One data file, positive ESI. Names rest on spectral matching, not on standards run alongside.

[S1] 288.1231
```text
86.0603:9 C4H8NO+
108.0749:4
214.0864:24 C13H12NO2+ loss of C3H6O2
229.1098:49 C14H15NO2+•
273.0995:7 C15H15NO4+•
288.1227:100 precursor
```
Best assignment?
Ion formula C16H18NO4+; adduct and structure open. Elutes at 70 s.

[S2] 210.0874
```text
116.9666:4
144.9615:8
150.0555:4 C8H8NO2+ loss of CH4N2O
151.0395:6 C8H7O3+ loss of CH5N3
164.0713:6
168.0667:3 C8H10NO3+ loss of CH2N2
192.0774:57 C9H10N3O2+ loss of H2O
192.1002:6
210.0883:100 precursor
```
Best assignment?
Ion C9H12N3O3+, likely [M+H]+ of C9H11N3O3; structure open. Elutes at 94 s.

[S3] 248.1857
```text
60.0814:33 C3H10N+
69.0705:33 C5H9+
73.0652:4 C4H9O+
77.9273:3
97.0649:9 C6H9O+
99.0918:10
115.0753:6 C6H11O2+
202.8624:3
225.0411:5
248.1857:100 precursor
```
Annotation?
Ion formula C12H26NO4+; adduct and structure open. Elutes at 95 s.
Possible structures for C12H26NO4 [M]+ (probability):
C[N+](C)(C)CCCCCC(=O)OCC(O)CO (in silico), p=11%
not listed, p=89%

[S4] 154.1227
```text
55.0185:32 C3H3O+ loss of C6H13N
67.0549:8 C5H7+ loss of C4H9NO
91.0550:8 C7H7+ loss of C2H9NO
93.0701:4 C7H9+ loss of C2H7NO
95.0859:7 C7H11+ loss of C2H5NO
109.1015:9 C8H13+ loss of CH3NO
110.0967:5 C7H12N+ loss of C2H4O
119.0858:13 C9H11+ loss of H2O + NH3
126.0555:3
126.1277:5 C8H16N+ loss of CO
130.9819:6
136.1122:7 C9H14N+ loss of H2O
137.0962:64 C9H13O+ loss of NH3
154.1227:100 precursor
```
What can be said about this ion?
Ion formula C9H16NO+; adduct and structure open. Elutes at 97 s.

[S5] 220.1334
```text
91.0546:100 C7H7+
128.0701:7 C6H10NO2+ loss of C7H8
174.0916:5 C11H12NO+ loss of C2H6O
174.1267:4
180.2248:4
202.1228:6 C13H16NO+ loss of H2O
205.1591:7
220.1335:83 precursor
```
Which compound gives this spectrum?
Ion formula C13H18NO2+; adduct and structure open. Elutes at 99 s.

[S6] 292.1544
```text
117.8870:5
151.0751:6 C9H11O2+
179.0700:9 C10H11O3+
183.0805:15 C13H11O+
184.0762:5
198.1432:5
218.1161:5
246.1488:6 C15H20NO2+ loss of CH2O2
274.1111:8
274.1442:20 C16H20NO3+ loss of H2O
292.1542:100 precursor
```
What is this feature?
Ion formula C16H22NO4+; adduct and structure open. Elutes at 105 s.

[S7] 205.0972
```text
55.0187:5
99.0440:8
118.0652:11 C8H8N+ loss of C3H5NO2
130.0656:6 C9H8N+ loss of C2H5NO2
132.0809:9 C9H10N+ loss of C2H3NO2
144.0810:21 C10H10N+ loss of CH3NO2
146.0600:100 C9H8NO+ loss of C2H5NO
149.0234:12
159.0795:7
159.0922:7 C10H11N2+ loss of CH2O2
170.0599:6 C11H8NO+ loss of H2O + NH3
188.0707:88 C11H10NO2+ loss of NH3
205.0989:40 precursor
```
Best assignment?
C11H12N2O2, seen as [M+H]+. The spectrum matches Tryptophan, NC(Cc1c[nH]c2ccccc12)C(=O)O (MSI level 2). Alternative with the same formula: O=C(O)CNCc1c[nH]c2ccccc12. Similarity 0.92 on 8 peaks. Elutes at 107 s.

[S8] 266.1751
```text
87.0443:8 C4H7O2+
100.0758:4 C5H10NO+
107.0495:77 C7H7O+
114.0913:5 C6H12NO+
132.1020:46 C6H14NO2+
135.0806:100 C9H11O+
154.1415:5
207.0653:5
215.0572:5
248.0926:6
248.1279:13
266.1746:38 precursor
```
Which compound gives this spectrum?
Ion formula C15H24NO3+; adduct and structure open. Elutes at 108 s.

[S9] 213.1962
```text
60.0450:34 C2H6NO+
61.0112:5
72.0451:18 C3H6NO+
81.0705:21 C6H9+
95.0859:15 C7H11+
125.0599:6
137.1326:99 C10H17+ loss of C2H8N2O
149.1072:5
177.1022:9
195.1130:6
196.1695:55 C12H22NO+ loss of NH3
213.1961:100 precursor
```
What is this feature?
Ion formula C12H25N2O+; adduct and structure open. Elutes at 111 s.

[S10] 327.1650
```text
57.0342:58 C3H5O+
59.0500:10 C3H7O+
87.0447:14 C4H7O2+
89.0602:83 C4H9O2+
99.0444:28 C5H7O2+
101.0601:67 C5H9O2+
103.0394:100 C4H7O3+
107.0707:5 C4H11O3+
119.0704:5 C5H11O3+
131.0703:4 C6H11O3+
145.0863:16 C7H13O3+
147.0654:4 C6H11O4+
```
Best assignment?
Ion C13H27O9+, likely [M+H]+ of C13H26O9; structure open. Elutes at 120 s.

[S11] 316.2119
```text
62.0606:6 C2H8NO+
72.0813:5 C4H10N+
74.0968:10 C4H12N+
81.0703:7 C6H9+
87.0442:7 C4H7O2+
102.0917:100 C5H12NO+
115.0389:7 C5H7O3+
123.1170:24 C9H15+
316.2097:9 precursor
```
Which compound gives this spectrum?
Ion C16H30NO5+, likely [M+H]+ of C16H29NO5; structure open. Likely class: Fatty Acyls. Elutes at 126 s.
Possible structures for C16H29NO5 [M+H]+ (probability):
COC(=O)CCC(=O)OCCN1C(C)(C)CC(O)CC1(C)C, p=10%
CC1(C)CC(OC(=O)CCCC(=O)O)CC(C)(C)N1CCO (in silico), p=4%
COC(=O)CCC(=O)OC1CC(C)(C)N(CCO)C(C)(C)C1 (in silico), p=4%
not listed, p=82%

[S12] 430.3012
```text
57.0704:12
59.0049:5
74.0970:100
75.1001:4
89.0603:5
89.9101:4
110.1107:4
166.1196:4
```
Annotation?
No annotation. Elutes at 135 s.

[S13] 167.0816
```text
79.0546:3 C6H7+ loss of C2H4N2O2
93.0703:5 C7H9+ loss of CH2N2O2
107.0858:5
109.0650:3 C7H9O+ loss of CH2N2O
121.0761:38 C7H9N2+ loss of CH2O2
121.1016:3
122.0841:12 C7H10N2+•
123.0919:2 C7H11N2+ loss of CO2
125.0601:3 C7H9O2+ loss of CH2N2
139.0752:2
149.0593:3
149.0712:18 C8H9N2O+ loss of H2O
152.0946:3
167.0817:100 precursor
```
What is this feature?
Ion formula C8H11N2O2+; adduct and structure open. Elutes at 139 s.

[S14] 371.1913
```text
57.0343:38 C3H5O+
59.0498:10 C3H7O+
73.0475:17
74.0971:13
87.0445:18 C4H7O2+
89.0602:100 C4H9O2+
91.0577:30
99.0444:19 C5H7O2+
101.0602:46 C5H9O2+
103.0393:75 C4H7O3+
133.0860:14 C6H13O3+
145.0864:18 C7H13O3+
285.0096:18
355.0719:9
```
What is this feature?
Ion C15H31O10+, likely [M+H]+ of C15H30O10; structure open. Elutes at 140 s.

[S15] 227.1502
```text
61.0403:6
70.0658:10 C4H8N+
72.0815:24 C4H10N+
97.1016:14 C7H13+
114.1280:25 C7H16N+
124.1121:8 C8H14N+
141.1390:23 C8H17N2+ loss of C2H2N2O2
151.0736:5
152.0947:11 C8H12N2O+•
167.0705:7
167.1180:100 C9H15N2O+ loss of CH4N2O
181.0861:7
184.1445:22 C9H18N3O+ loss of HNCO
220.0879:6
```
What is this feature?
Ion C10H19N4O2+, likely [M+H]+ of C10H18N4O2; structure open. Elutes at 143 s.

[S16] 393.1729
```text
74.0970:4
123.0809:3 C8H11O+
129.0000:3
173.0783:11 C6H14NaO4+
195.0798:3 C14H11O+
203.0721:3
217.0836:3
293.8096:3
301.1043:3
335.1671:26 C13H28NaO8+ loss of C2H2O2
361.1032:3
393.1720:100 precursor
```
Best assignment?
Ion C15H30NaO10+, likely [M+Na]+ of C15H30O10; structure open. This ion alone may not settle the call. Elutes at 145 s.

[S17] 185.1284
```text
55.0549:14 C4H7+
83.0860:48 C6H11+
126.0915:100 C7H12NO+ loss of C2H5NO
185.1286:21 precursor
```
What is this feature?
Ion formula C9H17N2O2+; adduct and structure open. Elutes at 148 s.

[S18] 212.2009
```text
55.0549:4 C4H7+
70.0651:2 C4H8N+
77.0490:3
83.0859:8 C6H11+
112.1124:38 C7H14N+
130.1227:26 C7H16NO+ loss of C6H10
166.0863:7
194.0814:8
212.2007:100 precursor
```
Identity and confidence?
Ion C13H26NO+, likely [M+H]+ of C13H25NO; structure open. Elutes at 149 s.
Possible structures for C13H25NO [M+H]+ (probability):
N-cyclohexyl-N-methylcyclohexanamine oxide, C[N+]([O-])(C1CCCCC1)C1CCCCC1 (in silico), p=9%
2-[cyclohexyl(methyl)amino]cyclohexan-1-ol, CN(C1CCCCC1)C1CCCCC1O, p=7%
not listed, p=84%

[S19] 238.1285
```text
54.0807:5
59.0498:100 C3H7O+
103.0387:9 C4H7O3+
103.0755:16 C5H11O2+
104.0424:9
113.0670:5
122.9630:5
131.0704:81 C6H11O3+
136.0757:6
159.8112:5
178.0855:5
192.1012:7
220.0589:5
223.0401:10
```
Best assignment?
Ion C9H20NO6+, likely [M+NH4]+ of C9H16O6; structure open. Elutes at 152 s.

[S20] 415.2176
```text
57.0341:17 C3H5O+
59.0496:6 C3H7O+
74.0971:20
87.0443:11 C4H7O2+
89.0602:100 C4H9O2+
99.0443:11 C5H7O2+
101.0598:15 C5H9O2+
103.0394:78 C4H7O3+
133.0856:25 C6H13O3+
145.0859:16 C7H13O3+
163.0966:5 C7H15O4+
171.1448:4
217.8457:4
```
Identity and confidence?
Ion C17H35O11+, likely [M+H]+ of C17H34O11; structure open. Elutes at 159 s.

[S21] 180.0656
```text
105.0339:100 C7H5O+ loss of C2H5NO2
134.0602:6 C8H8NO+ loss of CH2O2
162.0550:5 C9H8NO2+ loss of H2O
174.9851:6
180.0648:17 precursor
```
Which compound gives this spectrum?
Ion formula C9H10NO3+; adduct and structure open. Likely class: Benzene and substituted derivatives. Elutes at 161 s.

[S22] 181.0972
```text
93.0702:4 C7H9+ loss of C2H4N2O2
95.0497:3 C6H7O+ loss of C3H6N2O
107.0859:5 C8H11+ loss of CH2N2O2
109.0765:4 C6H9N2+ loss of C3H4O2
121.0652:3 C8H9O+ loss of CH4N2O
121.1012:3
122.0842:3
135.0916:53 C8H11N2+ loss of CH2O2
136.0996:6 C8H12N2+•
139.0752:3 C8H11O2+ loss of CH2N2
163.0869:33 C9H11N2O+ loss of H2O
181.0975:100 precursor
```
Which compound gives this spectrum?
Ion formula C9H13N2O2+; adduct and structure open. Elutes at 164 s.

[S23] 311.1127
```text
59.0497:13 C3H7O+
87.0443:14 C4H7O2+
89.0600:14 C4H9O2+
103.0394:100 C4H7O3+
131.0703:5 C6H11O3+
133.0854:8 C6H13O3+
149.0953:5
161.0958:7 C11H13O+
163.0744:6
177.0901:8
187.0758:5 C12H11O2+
217.9978:18
247.0959:9 C14H15O4+ loss of CH2O2 + H2O
275.0926:5 C15H15O5+ loss of 2 H2O
```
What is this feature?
Ion C15H19O7+, likely [M+H]+ of C15H18O7; structure open. Elutes at 166 s.

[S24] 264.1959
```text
58.0658:100 C3H8N+ dimethyliminium
107.0491:6 C7H7O+
201.1265:5
221.1375:6
246.1854:8 C16H24NO+ loss of H2O
264.1955:14 precursor
```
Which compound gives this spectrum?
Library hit: Desvenlafaxine; C16H25NO2; [M+H]+; CN(C)CC(c1ccc(O)cc1)C1(O)CCCCC1. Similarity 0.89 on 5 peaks. Elutes at 171 s.

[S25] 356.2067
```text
72.0812:4 C4H10N+
74.0605:11 C3H8NO+
74.0971:31 C4H12N+
98.0965:4 C6H12N+
116.1072:100 C6H14NO+
321.0934:6
321.1315:5
```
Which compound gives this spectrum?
Ion C18H30NO6+, likely [M+H]+ of C18H29NO6; structure open. Elutes at 179 s.
Possible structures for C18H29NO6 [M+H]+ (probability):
CC(C)NCC(O)COc1ccc(COCCOC(C)C(=O)O)cc1, p=18%
not listed, p=82%

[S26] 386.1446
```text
59.0499:12 C3H7O+
73.0290:33 C3H5O2+
74.0970:51
87.0446:10 C4H7O2+
89.0597:10 C4H9O2+
99.0444:100 C5H7O2+
103.0392:19 C4H7O3+
103.0755:8 C5H11O2+
117.0548:25 C5H9O3+
161.0808:7 C7H13O4+
245.2227:5
305.1023:9 C16H17O6+ loss of CH7NO3
333.0943:10
351.1454:7
```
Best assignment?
Best ion formula, uncertain: C17H24NO9+. Elutes at 182 s.

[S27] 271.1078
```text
87.0447:18 C4H7O2+
168.0683:34 C11H8N2+•
220.8195:6
253.0963:7
254.1049:100 C15H14N2O2+•
271.1093:38 precursor
```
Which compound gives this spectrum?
Ion formula C15H15N2O3+; adduct and structure open. Elutes at 182 s.

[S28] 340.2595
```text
69.0705:10 C5H9+
74.0969:5 C4H12N+
96.0812:54 C6H10N+
113.1077:26 C6H13N2+
114.0916:59 C6H12NO+
209.1649:91 C12H21N2O+
226.1913:9 C12H24N3O+
227.1753:34 C12H23N2O2+
228.1595:5 C12H22NO3+
322.2487:100 C18H32N3O2+ loss of H2O
340.2594:69 precursor
```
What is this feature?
Ion formula C18H34N3O3+; adduct and structure open. Elutes at 183 s.

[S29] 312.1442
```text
74.0970:17 C4H12N+
87.0446:20 C4H7O2+
89.0603:17 C4H9O2+
103.0393:26 C4H7O3+
120.0810:12 C8H10N+
132.0808:15 C9H10N+
133.0885:34 C9H11N+•
134.0967:100 C9H12N+
145.0886:12 C10H11N+•
160.1120:94 C11H14N+
218.1261:31
236.1030:11
236.1283:98 C13H18NO3+ loss of C2H4O3
312.1463:88 precursor
```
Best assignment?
Ion formula C15H22NO6+; adduct and structure open. Likely class: Benzene and substituted derivatives. Elutes at 186 s.

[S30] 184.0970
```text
96.0809:9 C6H10N+ loss of C3H4O3
110.0606:24 C6H8NO+ loss of C3H6O2
122.0967:7 C8H12N+ loss of CH2O3
124.0759:100 C7H10NO+ loss of C2H4O2
138.0913:46 C8H12NO+ loss of CH2O2
166.0860:22 C9H12NO2+ loss of H2O
184.0967:61 precursor
```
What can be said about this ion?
Ion C9H14NO3+, likely [M+H]+ of C9H13NO3; structure open. Elutes at 190 s.
Possible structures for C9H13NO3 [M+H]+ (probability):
CC1(C)OC(=O)C2C(=O)NCCC21, p=7%
O=C(O)CC12CCCN1C(=O)CC2 (in silico), p=4%
not listed, p=89%

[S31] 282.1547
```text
55.0548:9 C4H7+
59.0498:100 C3H7O+
77.0237:18 C2H5O3+
89.0599:18 C4H9O2+
90.0636:8
101.0599:14 C5H9O2+
103.0753:18 C5H11O2+
117.0551:22 C5H9O3+
127.0755:28 C7H11O2+
131.0703:36 C6H11O3+
135.0651:9 C5H11O4+
189.1109:26
219.2084:17
267.9987:12
```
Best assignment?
Ion C11H24NO7+, likely [M+NH4]+ of C11H20O7; structure open. Elutes at 203 s.

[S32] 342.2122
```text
74.0970:25
87.0445:12 C4H7O2+
89.0601:7 C4H9O2+
103.0394:100 C4H7O3+
105.0342:5 C7H5O+
117.0554:5 C5H9O3+
133.0863:6 C6H13O3+
163.0971:6 C7H15O4+
205.0855:5
213.0909:9
233.1172:4
261.1133:7
307.1174:9
325.1287:6
```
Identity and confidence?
Ion formula C14H32NO8+; adduct and structure open. Elutes at 203 s.

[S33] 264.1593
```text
58.0658:13 C3H8N+
81.0706:8 C6H9+
119.0857:18 C9H11+
120.0563:9
169.1013:8 C13H13+ loss of C2H9NO3
183.1168:11 C14H15+ loss of CH7NO3
200.1434:34 C14H18N+ loss of CH2O2 + H2O
203.1063:7 C13H15O2+ loss of C2H7NO
218.0818:7
222.2536:10
228.1381:49 C15H18NO+ loss of 2 H2O
229.1223:11 C15H17O2+ loss of H2O + NH3
246.1488:100 C15H20NO2+ loss of H2O
264.1594:42 precursor
```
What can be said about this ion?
Ion C15H22NO3+, likely [M+H]+ of C15H21NO3; structure open. Elutes at 207 s.

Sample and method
Source given for the study: environmental samples
Acquired on: Q Exactive HF
Preparation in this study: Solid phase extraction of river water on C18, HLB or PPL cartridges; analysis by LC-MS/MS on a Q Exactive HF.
Extract: PPL solid phase extraction
Material: river water dissolved organic matter
Data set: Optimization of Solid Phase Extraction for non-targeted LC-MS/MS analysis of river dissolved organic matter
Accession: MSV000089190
